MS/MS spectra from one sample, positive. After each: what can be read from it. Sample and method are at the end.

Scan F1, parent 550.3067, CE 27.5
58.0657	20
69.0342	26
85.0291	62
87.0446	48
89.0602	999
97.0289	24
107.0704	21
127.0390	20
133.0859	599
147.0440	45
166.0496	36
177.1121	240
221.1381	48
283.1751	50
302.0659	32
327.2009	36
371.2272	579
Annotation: C22H48NO14+; most likely C22H44O14 as [M+NH4]+. No structure assigned. Class: Organooxygen compounds. Confidence 0.98.
Peak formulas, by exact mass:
85.0291 C4H5O2+
87.0446 C4H7O2+
89.0602 C4H9O2+
133.0859 C6H13O3+
147.0440 C9H7O2+
177.1121 C8H17O4+
221.1381 C10H21O5+
283.1751 C12H27O7+
371.2272 C16H35O9+
Candidates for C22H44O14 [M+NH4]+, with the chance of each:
OCCOCCOCCOCCOCCOCCOCCOCCOC1OC(CO)C(O)C(O)C1O (in silico), p=20%
other, p=80%

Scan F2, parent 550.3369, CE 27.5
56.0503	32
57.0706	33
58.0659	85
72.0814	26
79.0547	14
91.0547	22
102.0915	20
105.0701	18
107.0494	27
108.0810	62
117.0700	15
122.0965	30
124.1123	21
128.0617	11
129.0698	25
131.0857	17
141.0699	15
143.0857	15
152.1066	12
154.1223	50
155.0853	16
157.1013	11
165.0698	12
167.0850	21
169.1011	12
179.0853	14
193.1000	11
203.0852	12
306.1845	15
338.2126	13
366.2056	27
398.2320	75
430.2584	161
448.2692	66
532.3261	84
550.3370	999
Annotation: Ion formula probably C30H48NO8+. Confidence 0.84.
Peak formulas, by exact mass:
56.0503 C3H6N+
57.0706 C4H9+
58.0659 C3H8N+
72.0814 C4H10N+
79.0547 C6H7+
91.0547 C7H7+
102.0915 C5H12NO+
105.0701 C8H9+
107.0494 C7H7O+
108.0810 C7H10N+
117.0700 C9H9+
122.0965 C8H12N+
124.1123 C8H14N+
129.0698 C10H9+
131.0857 C10H11+
141.0699 C11H9+
143.0857 C11H11+
152.1066 C9H14NO+
154.1223 C9H16NO+
155.0853 C12H11+
157.1013 C12H13+
165.0698 C13H9+
167.0850 C13H11+
169.1011 C13H13+
179.0853 C14H11+
203.0852 C16H11+
366.2056 C20H30O6+•
398.2320 C21H34O7+•
430.2584 C25H36NO5+
448.2692 C25H38NO6+
532.3261 C30H46NO7+ (loss of H2O)
550.3370 precursor

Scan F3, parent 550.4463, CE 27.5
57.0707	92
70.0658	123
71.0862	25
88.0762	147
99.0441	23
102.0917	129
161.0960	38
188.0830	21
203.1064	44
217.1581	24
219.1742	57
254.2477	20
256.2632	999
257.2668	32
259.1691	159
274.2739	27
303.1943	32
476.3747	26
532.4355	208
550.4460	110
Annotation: C33H60NO5+; most likely C33H59NO5 as [M+H]+. No structure assigned. Confidence 0.85.
Peak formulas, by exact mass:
57.0707 C4H9+
70.0658 C4H8N+
88.0762 C4H10NO+
102.0917 C5H12NO+
203.1064 C13H15O2+
219.1742 C15H23O+
256.2632 C16H34NO+
259.1691 C17H23O2+
532.4355 C33H58NO4+ (loss of H2O)
550.4460 precursor

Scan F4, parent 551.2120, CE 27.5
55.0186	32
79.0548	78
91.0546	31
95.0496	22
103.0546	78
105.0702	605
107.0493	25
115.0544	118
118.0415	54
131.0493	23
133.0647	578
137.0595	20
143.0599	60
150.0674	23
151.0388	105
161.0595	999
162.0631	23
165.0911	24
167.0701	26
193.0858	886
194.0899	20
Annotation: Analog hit: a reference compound | COc1ccc(C(OC2OC(CO)C(O)C(O)C2O)C(CO)Oc2ccc(C=CCO)cc2OC)cc1O | [M+H-H2O]+ | delta +30.0106 | +CH2O. (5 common, 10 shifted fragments) That gives C27H35O12+. The formula is firmer than the structure. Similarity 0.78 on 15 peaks.
Peak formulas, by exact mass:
79.0548 C6H7+
91.0546 C7H7+
103.0546 C8H7+
105.0702 C8H9+
115.0544 C9H7+
131.0493 C9H7O+
133.0647 C9H9O+
137.0595 C8H9O2+
151.0388 C8H7O3+
161.0595 C10H9O2+
167.0701 C9H11O3+
193.0858 C11H13O3+

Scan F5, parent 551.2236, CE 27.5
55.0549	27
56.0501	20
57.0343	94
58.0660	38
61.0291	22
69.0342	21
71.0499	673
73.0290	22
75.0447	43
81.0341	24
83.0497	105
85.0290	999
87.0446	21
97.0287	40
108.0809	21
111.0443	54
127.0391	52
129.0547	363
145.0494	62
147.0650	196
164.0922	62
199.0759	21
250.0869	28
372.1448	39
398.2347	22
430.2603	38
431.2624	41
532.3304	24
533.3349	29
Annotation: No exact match. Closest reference: {[2-O-(6-Deoxy-alpha-L-mannopyranosyl)-beta-D-glucopyranosyl]oxy}(4-hydroxyphenyl)acetonitrile, CC1OC(OC2C(OC(C#N)c3ccc(O)cc3)OC(CO)C(O)C2O)C(O)C(O)C1O ([M+NH4]+ 475.1922), shifted by +76.0313 (+C6H4). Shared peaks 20, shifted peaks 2. Likely C26H31NO11, observed as [M+NH4]+. Treat the relationship as a lead only. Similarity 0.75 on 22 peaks.
Peak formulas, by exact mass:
55.0549 C4H7+
57.0343 C3H5O+
61.0291 C2H5O2+
69.0342 C4H5O+
71.0499 C4H7O+
73.0290 C3H5O2+
75.0447 C3H7O2+
83.0497 C5H7O+
85.0290 C4H5O2+
87.0446 C4H7O2+
97.0287 C5H5O2+
111.0443 C6H7O2+
127.0391 C6H7O3+
129.0547 C6H9O3+
145.0494 C6H9O4+
147.0650 C6H11O4+
164.0922 C6H14NO4+
199.0759 C13H11O2+
372.1448 C20H22NO6+

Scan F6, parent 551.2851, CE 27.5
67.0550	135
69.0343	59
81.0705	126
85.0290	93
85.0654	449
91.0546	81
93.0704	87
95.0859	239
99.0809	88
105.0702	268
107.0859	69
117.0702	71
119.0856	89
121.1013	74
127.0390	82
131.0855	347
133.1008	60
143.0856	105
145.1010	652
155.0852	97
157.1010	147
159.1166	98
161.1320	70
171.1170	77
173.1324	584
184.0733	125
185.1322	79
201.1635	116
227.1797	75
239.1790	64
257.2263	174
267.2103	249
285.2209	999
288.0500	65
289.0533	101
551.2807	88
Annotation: Ion formula C29H43O10+; adduct and structure open. Confidence 0.94.
Peak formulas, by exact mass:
67.0550 C5H7+
69.0343 C4H5O+
81.0705 C6H9+
85.0290 C4H5O2+
85.0654 C5H9O+
91.0546 C7H7+
93.0704 C7H9+
95.0859 C7H11+
99.0809 C6H11O+
105.0702 C8H9+
107.0859 C8H11+
117.0702 C9H9+
119.0856 C9H11+
121.1013 C9H13+
127.0390 C6H7O3+
131.0855 C10H11+
133.1008 C10H13+
143.0856 C11H11+
145.1010 C11H13+
155.0852 C12H11+
157.1010 C12H13+
159.1166 C12H15+
161.1320 C12H17+
171.1170 C13H15+
173.1324 C13H17+
184.0733 C9H12O4+•
185.1322 C14H17+
201.1635 C15H21+
227.1797 C17H23+
239.1790 C18H23+
257.2263 C19H29+
267.2103 C20H27+
285.2209 C20H29O+
551.2807 precursor

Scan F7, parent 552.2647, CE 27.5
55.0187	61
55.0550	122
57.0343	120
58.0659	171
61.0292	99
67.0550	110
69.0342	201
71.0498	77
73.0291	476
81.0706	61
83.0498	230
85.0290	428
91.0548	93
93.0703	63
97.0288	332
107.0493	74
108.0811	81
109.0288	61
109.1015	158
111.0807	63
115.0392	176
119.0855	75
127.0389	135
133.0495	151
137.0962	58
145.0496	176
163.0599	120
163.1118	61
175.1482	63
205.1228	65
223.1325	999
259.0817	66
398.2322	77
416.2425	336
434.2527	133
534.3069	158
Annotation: C24H42NO13+; most likely C24H38O13 as [M+NH4]+. No structure assigned. Confidence 0.98.
Peak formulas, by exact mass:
55.0187 C3H3O+
55.0550 C4H7+
57.0343 C3H5O+
61.0292 C2H5O2+
67.0550 C5H7+
69.0342 C4H5O+
71.0498 C4H7O+
73.0291 C3H5O2+
81.0706 C6H9+
83.0498 C5H7O+
85.0290 C4H5O2+
91.0548 C7H7+
93.0703 C7H9+
97.0288 C5H5O2+
107.0493 C7H7O+
109.0288 C6H5O2+
109.1015 C8H13+
111.0807 C7H11O+
115.0392 C5H7O3+
119.0855 C9H11+
127.0389 C6H7O3+
133.0495 C5H9O4+
137.0962 C9H13O+
145.0496 C6H9O4+
163.0599 C6H11O5+
163.1118 C11H15O+
175.1482 C13H19+
205.1228 C13H17O2+
223.1325 C13H19O3+
259.0817 C11H15O7+
416.2425 C21H36O8+•

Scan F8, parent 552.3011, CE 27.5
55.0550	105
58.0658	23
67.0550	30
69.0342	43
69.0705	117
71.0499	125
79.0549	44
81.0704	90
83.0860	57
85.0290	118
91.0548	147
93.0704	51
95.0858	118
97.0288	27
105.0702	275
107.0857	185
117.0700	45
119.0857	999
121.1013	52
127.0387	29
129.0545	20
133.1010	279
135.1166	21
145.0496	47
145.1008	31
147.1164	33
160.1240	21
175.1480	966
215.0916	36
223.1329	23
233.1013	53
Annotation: C25H46NO12+; most likely C25H42O12 as [M+NH4]+. No structure assigned. Class: Prenol lipids. Confidence 0.99.
Peak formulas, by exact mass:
55.0550 C4H7+
69.0342 C4H5O+
69.0705 C5H9+
71.0499 C4H7O+
79.0549 C6H7+
81.0704 C6H9+
83.0860 C6H11+
85.0290 C4H5O2+
91.0548 C7H7+
93.0704 C7H9+
95.0858 C7H11+
105.0702 C8H9+
107.0857 C8H11+
117.0700 C9H9+
119.0857 C9H11+
121.1013 C9H13+
133.1010 C10H13+
145.0496 C6H9O4+
175.1480 C13H19+
233.1013 C10H17O6+
Candidates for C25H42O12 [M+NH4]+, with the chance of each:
CC1=C(C=CC(C)OC2OC(CO)C(O)C(O)C2O)C(C)(C)CC(OC2OC(CO)C(O)C(O)C2O)C1, p=17%
3-hydroxy-beta-ionol 3-[glucosyl-(1->6)-glucoside], CC1=C(C=CC(C)O)C(C)(C)CC(OC2OC(COC3OC(CO)C(O)C(O)C3O)C(O)C(O)C2O)C1, p=9%
other, p=74%

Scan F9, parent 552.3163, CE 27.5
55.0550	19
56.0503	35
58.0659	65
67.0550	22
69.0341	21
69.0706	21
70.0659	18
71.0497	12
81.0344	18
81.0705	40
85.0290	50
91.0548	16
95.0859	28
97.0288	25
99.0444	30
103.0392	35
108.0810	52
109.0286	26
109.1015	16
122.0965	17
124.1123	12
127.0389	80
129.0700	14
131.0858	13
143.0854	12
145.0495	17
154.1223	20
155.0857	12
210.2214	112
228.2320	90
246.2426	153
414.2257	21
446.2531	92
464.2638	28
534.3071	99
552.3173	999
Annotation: Ion formula C29H46NO9+; adduct and structure open. Confidence 1.00.
Peak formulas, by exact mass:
55.0550 C4H7+
56.0503 C3H6N+
58.0659 C3H8N+
67.0550 C5H7+
69.0341 C4H5O+
69.0706 C5H9+
70.0659 C4H8N+
71.0497 C4H7O+
81.0344 C5H5O+
81.0705 C6H9+
85.0290 C4H5O2+
91.0548 C7H7+
95.0859 C7H11+
97.0288 C5H5O2+
99.0444 C5H7O2+
103.0392 C4H7O3+
108.0810 C7H10N+
109.0286 C6H5O2+
109.1015 C8H13+
122.0965 C8H12N+
124.1123 C8H14N+
127.0389 C6H7O3+
129.0700 C10H9+
131.0858 C10H11+
143.0854 C11H11+
145.0495 C6H9O4+
154.1223 C9H16NO+
155.0857 C12H11+
210.2214 C14H28N+
228.2320 C14H30NO+
246.2426 C14H32NO2+
414.2257 C21H34O8+•
446.2531 C25H36NO6+
464.2638 C25H38NO7+ (loss of C4H8O2)
534.3071 C29H44NO8+ (loss of H2O)
552.3173 precursor

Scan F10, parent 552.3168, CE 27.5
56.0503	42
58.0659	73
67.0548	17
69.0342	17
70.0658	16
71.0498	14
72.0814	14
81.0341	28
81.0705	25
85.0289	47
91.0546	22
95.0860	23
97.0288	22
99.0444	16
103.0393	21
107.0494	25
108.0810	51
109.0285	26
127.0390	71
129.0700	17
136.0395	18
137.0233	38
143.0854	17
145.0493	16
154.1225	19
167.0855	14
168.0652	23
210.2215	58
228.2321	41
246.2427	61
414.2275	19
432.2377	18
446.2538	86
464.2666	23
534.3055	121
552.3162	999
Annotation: C29H46NO9+; most likely C29H45NO9 as [M+H]+. No structure assigned. Class: Prenol lipids. Confidence 0.96.
Peak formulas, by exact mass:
56.0503 C3H6N+
58.0659 C3H8N+
67.0548 C5H7+
69.0342 C4H5O+
70.0658 C4H8N+
71.0498 C4H7O+
72.0814 C4H10N+
81.0341 C5H5O+
81.0705 C6H9+
85.0289 C4H5O2+
91.0546 C7H7+
95.0860 C7H11+
97.0288 C5H5O2+
99.0444 C5H7O2+
103.0393 C4H7O3+
107.0494 C7H7O+
108.0810 C7H10N+
109.0285 C6H5O2+
127.0390 C6H7O3+
129.0700 C10H9+
136.0395 C7H6NO2+
137.0233 C7H5O3+
143.0854 C11H11+
145.0493 C6H9O4+
154.1225 C9H16NO+
167.0855 C13H11+
168.0652 C8H10NO3+
210.2215 C14H28N+
228.2321 C14H30NO+
246.2427 C14H32NO2+
432.2377 C24H34NO6+
446.2538 C25H36NO6+
464.2666 C25H38NO7+ (loss of C4H8O2)
534.3055 C29H44NO8+ (loss of H2O)
552.3162 precursor

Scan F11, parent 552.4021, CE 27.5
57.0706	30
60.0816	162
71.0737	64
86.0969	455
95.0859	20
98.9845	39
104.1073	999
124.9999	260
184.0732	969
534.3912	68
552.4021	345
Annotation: Level 3: LPC 20:0 | C28H58NO7P | [M+H]+.
Peak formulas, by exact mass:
60.0816 C3H10N+
86.0969 C5H12N+
104.1073 C5H14NO+
124.9999 C2H6O4P+
184.0732 C5H15NO4P+
534.3912 C28H57NO6P+ (loss of H2O)
552.4021 precursor

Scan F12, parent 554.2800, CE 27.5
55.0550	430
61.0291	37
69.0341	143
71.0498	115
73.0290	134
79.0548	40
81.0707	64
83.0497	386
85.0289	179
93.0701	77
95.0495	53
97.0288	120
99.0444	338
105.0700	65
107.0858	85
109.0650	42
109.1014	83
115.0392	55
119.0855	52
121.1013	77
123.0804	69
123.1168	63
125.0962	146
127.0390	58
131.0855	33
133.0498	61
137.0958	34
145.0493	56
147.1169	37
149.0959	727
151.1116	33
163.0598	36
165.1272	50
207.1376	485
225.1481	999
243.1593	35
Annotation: C24H44NO13+; most likely C24H40O13 as [M+NH4]+. No structure assigned. Confidence 0.99.
Peak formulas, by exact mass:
55.0550 C4H7+
69.0341 C4H5O+
71.0498 C4H7O+
73.0290 C3H5O2+
79.0548 C6H7+
81.0707 C6H9+
83.0497 C5H7O+
85.0289 C4H5O2+
93.0701 C7H9+
95.0495 C6H7O+
97.0288 C5H5O2+
99.0444 C5H7O2+
105.0700 C8H9+
107.0858 C8H11+
109.0650 C7H9O+
109.1014 C8H13+
115.0392 C5H7O3+
119.0855 C9H11+
121.1013 C9H13+
123.0804 C8H11O+
123.1168 C9H15+
125.0962 C8H13O+
127.0390 C6H7O3+
133.0498 C5H9O4+
145.0493 C6H9O4+
149.0959 C10H13O+
165.1272 C11H17O+
207.1376 C13H19O2+
225.1481 C13H21O3+

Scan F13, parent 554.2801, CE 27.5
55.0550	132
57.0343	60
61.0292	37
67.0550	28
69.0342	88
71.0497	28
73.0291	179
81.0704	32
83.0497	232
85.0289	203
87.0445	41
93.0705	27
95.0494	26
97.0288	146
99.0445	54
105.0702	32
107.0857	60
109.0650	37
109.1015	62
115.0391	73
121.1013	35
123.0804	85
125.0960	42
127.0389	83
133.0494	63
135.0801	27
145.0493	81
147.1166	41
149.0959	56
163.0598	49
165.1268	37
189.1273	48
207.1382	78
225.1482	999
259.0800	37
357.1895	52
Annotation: C24H44NO13+; most likely C24H40O13 as [M+NH4]+. No structure assigned. Confidence 0.99.
Peak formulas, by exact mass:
55.0550 C4H7+
57.0343 C3H5O+
69.0342 C4H5O+
73.0291 C3H5O2+
83.0497 C5H7O+
85.0289 C4H5O2+
87.0445 C4H7O2+
97.0288 C5H5O2+
99.0445 C5H7O2+
107.0857 C8H11+
109.1015 C8H13+
115.0391 C5H7O3+
123.0804 C8H11O+
125.0960 C8H13O+
127.0389 C6H7O3+
133.0494 C5H9O4+
145.0493 C6H9O4+
147.1166 C11H15+
149.0959 C10H13O+
163.0598 C6H11O5+
189.1273 C13H17O+
207.1382 C13H19O2+
225.1482 C13H21O3+

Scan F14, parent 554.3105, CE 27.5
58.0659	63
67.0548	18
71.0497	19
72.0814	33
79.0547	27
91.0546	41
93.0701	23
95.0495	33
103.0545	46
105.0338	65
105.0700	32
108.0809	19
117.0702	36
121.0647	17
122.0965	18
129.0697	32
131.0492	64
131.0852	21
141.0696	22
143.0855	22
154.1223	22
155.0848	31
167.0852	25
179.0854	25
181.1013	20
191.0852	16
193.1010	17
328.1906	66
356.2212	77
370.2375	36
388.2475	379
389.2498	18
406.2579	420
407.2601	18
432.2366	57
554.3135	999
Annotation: C32H44NO7+; most likely C32H43NO7 as [M+H]+. No structure assigned. Confidence 0.94.
Peak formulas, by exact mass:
58.0659 C3H8N+
67.0548 C5H7+
71.0497 C4H7O+
72.0814 C4H10N+
79.0547 C6H7+
91.0546 C7H7+
93.0701 C7H9+
95.0495 C6H7O+
103.0545 C8H7+
105.0338 C7H5O+
105.0700 C8H9+
108.0809 C7H10N+
117.0702 C9H9+
121.0647 C8H9O+
122.0965 C8H12N+
129.0697 C10H9+
131.0492 C9H7O+
131.0852 C10H11+
141.0696 C11H9+
143.0855 C11H11+
154.1223 C9H16NO+
155.0848 C12H11+
167.0852 C13H11+
179.0854 C14H11+
181.1013 C14H13+
193.1010 C15H13+
328.1906 C20H26NO3+
356.2212 C22H30NO3+
370.2375 C23H32NO3+
388.2475 C23H34NO4+
406.2579 C23H36NO5+
432.2366 C24H34NO6+
554.3135 precursor

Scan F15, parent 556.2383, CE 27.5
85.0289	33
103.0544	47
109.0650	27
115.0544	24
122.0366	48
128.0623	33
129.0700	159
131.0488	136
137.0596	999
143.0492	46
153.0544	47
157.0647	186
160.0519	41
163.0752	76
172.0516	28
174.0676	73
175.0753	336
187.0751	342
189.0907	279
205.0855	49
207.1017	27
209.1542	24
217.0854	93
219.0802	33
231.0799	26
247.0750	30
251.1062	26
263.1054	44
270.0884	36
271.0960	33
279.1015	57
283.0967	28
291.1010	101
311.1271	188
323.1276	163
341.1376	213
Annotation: Level 2: C26H34O12 | [M+NH4]+ | COc1cc(C(O)C2COC(c3ccc(OC4OC(CO)C(O)C(O)C4O)c(OC)c3)C2CO)ccc1O No standard was run, so an isomer is possible.
Peak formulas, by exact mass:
103.0544 C8H7+
109.0650 C7H9O+
115.0544 C9H7+
129.0700 C10H9+
131.0488 C9H7O+
137.0596 C8H9O2+
143.0492 C10H7O+
153.0544 C8H9O3+
157.0647 C11H9O+
163.0752 C10H11O2+
175.0753 C11H11O2+
187.0751 C12H11O2+
189.0907 C12H13O2+
205.0855 C12H13O3+
207.1017 C12H15O3+
217.0854 C13H13O3+
219.0802 C16H11O+
231.0799 C17H11O+
247.0750 C17H11O2+
251.1062 C17H15O2+
271.0960 C16H15O4+
279.1015 C18H15O3+
283.0967 C17H15O4+
291.1010 C19H15O3+

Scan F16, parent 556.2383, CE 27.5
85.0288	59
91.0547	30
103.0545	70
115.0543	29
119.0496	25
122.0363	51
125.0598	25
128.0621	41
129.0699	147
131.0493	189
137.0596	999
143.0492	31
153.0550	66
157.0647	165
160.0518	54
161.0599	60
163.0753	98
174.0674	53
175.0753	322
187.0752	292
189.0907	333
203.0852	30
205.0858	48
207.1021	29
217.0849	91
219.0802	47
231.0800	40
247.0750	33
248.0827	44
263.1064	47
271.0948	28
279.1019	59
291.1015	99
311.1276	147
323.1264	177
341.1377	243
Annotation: Level 2: C26H34O12 | [M+NH4]+ | COc1cc(C(O)C2COC(c3ccc(OC4OC(CO)C(O)C(O)C4O)c(OC)c3)C2CO)ccc1O Regioisomers cannot be ruled out by MS2.
Peak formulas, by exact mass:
91.0547 C7H7+
103.0545 C8H7+
115.0543 C9H7+
125.0598 C7H9O2+
129.0699 C10H9+
131.0493 C9H7O+
137.0596 C8H9O2+
143.0492 C10H7O+
153.0550 C8H9O3+
157.0647 C11H9O+
161.0599 C10H9O2+
163.0753 C10H11O2+
175.0753 C11H11O2+
187.0752 C12H11O2+
189.0907 C12H13O2+
203.0852 C16H11+
205.0858 C12H13O3+
207.1021 C12H15O3+
219.0802 C16H11O+
231.0800 C17H11O+
247.0750 C17H11O2+
263.1064 C18H15O2+
279.1019 C18H15O3+
291.1015 C19H15O3+

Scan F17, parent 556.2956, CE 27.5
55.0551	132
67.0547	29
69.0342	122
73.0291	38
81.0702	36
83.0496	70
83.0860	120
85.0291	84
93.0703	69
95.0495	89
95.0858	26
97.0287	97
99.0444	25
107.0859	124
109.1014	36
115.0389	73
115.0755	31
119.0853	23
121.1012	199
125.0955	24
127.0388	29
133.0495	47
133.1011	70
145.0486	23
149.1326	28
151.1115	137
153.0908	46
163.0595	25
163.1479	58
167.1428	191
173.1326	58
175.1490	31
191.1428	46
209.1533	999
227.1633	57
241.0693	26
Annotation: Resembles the [M+NH4]+ spectrum of a known compound (CC(C=CC1(O)C(C)CC(=O)CC1(C)C)OC1OC(COC2OCC(O)C(O)C2O)C(O)C(O)C1O, m/z 538.2858); the precursor differs by +H2O. (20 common, 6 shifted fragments) That gives C24H46NO13+. The formula is firmer than the structure. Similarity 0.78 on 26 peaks.
Peak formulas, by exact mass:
55.0551 C4H7+
69.0342 C4H5O+
81.0702 C6H9+
83.0496 C5H7O+
85.0291 C4H5O2+
93.0703 C7H9+
95.0495 C6H7O+
95.0858 C7H11+
97.0287 C5H5O2+
107.0859 C8H11+
109.1014 C8H13+
115.0389 C5H7O3+
115.0755 C6H11O2+
121.1012 C9H13+
125.0955 C8H13O+
133.0495 C5H9O4+
133.1011 C10H13+
149.1326 C11H17+
151.1115 C10H15O+
153.0908 C9H13O2+
163.1479 C12H19+
167.1428 C11H19O+
173.1326 C13H17+
191.1428 C13H19O+
209.1533 C13H21O2+

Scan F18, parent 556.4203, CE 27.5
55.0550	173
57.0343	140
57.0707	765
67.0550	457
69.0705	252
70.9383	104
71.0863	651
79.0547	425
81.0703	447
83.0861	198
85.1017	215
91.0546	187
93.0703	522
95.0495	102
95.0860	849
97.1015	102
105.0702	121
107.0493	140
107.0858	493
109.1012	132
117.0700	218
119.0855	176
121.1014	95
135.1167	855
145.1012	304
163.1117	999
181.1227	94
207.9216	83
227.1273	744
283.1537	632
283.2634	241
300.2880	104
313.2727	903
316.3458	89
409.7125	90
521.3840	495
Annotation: C31H58NO7+; most likely C31H54O7 as [M+NH4]+. No structure assigned. Class: Glycerolipids. Confidence 0.96.
Peak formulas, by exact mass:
55.0550 C4H7+
57.0343 C3H5O+
57.0707 C4H9+
67.0550 C5H7+
69.0705 C5H9+
71.0863 C5H11+
79.0547 C6H7+
81.0703 C6H9+
83.0861 C6H11+
85.1017 C6H13+
91.0546 C7H7+
93.0703 C7H9+
95.0495 C6H7O+
95.0860 C7H11+
97.1015 C7H13+
105.0702 C8H9+
107.0493 C7H7O+
107.0858 C8H11+
109.1012 C8H13+
117.0700 C9H9+
119.0855 C9H11+
121.1014 C9H13+
135.1167 C10H15+
145.1012 C11H13+
163.1117 C11H15O+
181.1227 C11H17O2+
227.1273 C12H19O4+
283.1537 C15H23O5+
283.2634 C18H35O2+
313.2727 C19H37O3+
521.3840 C31H53O6+ (loss of H2O + NH3)

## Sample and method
Organism listed for the study: Aconitum carmichaelii
Acquired on: Q Exactive
Study: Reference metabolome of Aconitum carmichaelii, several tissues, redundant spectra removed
